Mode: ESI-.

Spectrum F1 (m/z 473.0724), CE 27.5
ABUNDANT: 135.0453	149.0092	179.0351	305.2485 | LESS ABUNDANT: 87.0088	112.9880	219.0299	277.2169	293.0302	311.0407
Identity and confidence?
[M-H]-, C22H18O12, c1(O)cc(C=CC(=O)OC(C(=O)O)C(OC(=O)C=Cc2ccc(O)c(O)c2)C(=O)O)ccc1O, Chicoric acid [level 2].
Peak assignments: 311.0407: C13H11O9- from *OC(C(=O)O)C(OC(=O)C=Cc1ccc(O)c(O)c1)C(=O)O; 293.0302: C13H9O8- from *C(C(=O)O)C(OC(=O)C=Cc1ccc(O)c(O)c1)C(=O)O; 219.0299: C11H7O5-; 179.0351: C9H7O4- caffeate; 149.0092: C4H5O6-; 135.0453: C8H7O2- from *C=Cc1ccc(O)c(O)c1; 112.9880: C4HO4-; 87.0088: C3H3O3-

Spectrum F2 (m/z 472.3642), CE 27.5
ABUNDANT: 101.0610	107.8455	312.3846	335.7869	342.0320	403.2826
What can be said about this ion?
Unassigned.

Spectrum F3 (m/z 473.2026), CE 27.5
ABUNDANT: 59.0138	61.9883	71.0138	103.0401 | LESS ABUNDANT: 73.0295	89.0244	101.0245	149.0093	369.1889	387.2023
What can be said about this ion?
The ion is C22H33O11-. (p = 0.99).
Peak assignments: 387.2023: C19H31O8- loss of C3H2O3; 149.0093: C4H5O6-; 103.0401: C4H7O3-; 101.0245: C4H5O3-; 89.0244: C3H5O3-; 73.0295: C3H5O2-; 71.0138: C3H3O2-; 59.0138: C2H3O2-

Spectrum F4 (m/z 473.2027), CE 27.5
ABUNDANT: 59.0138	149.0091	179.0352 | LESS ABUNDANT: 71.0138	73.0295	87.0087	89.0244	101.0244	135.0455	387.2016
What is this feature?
The ion is C22H33O11-. (p = 1.00).
Peak assignments: 179.0352: C9H7O4-; 149.0091: C4H5O6-; 135.0455: C8H7O2-; 101.0244: C4H5O3-; 89.0244: C3H5O3-; 87.0087: C3H3O3-; 73.0295: C3H5O2-; 71.0138: C3H3O2-; 59.0138: C2H3O2-

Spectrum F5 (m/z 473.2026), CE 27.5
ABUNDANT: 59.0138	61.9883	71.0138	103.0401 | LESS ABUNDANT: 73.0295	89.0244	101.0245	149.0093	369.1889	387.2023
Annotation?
The ion is C22H33O11-. (p = 0.99).
Peak assignments: 387.2023: C19H31O8- loss of C3H2O3; 149.0093: C4H5O6-; 103.0401: C4H7O3-; 101.0245: C4H5O3-; 89.0244: C3H5O3-; 73.0295: C3H5O2-; 71.0138: C3H3O2-; 59.0138: C2H3O2-

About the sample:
Organism listed for the study: Sagittaria trifolia
Instrument: Q Exactive
Title: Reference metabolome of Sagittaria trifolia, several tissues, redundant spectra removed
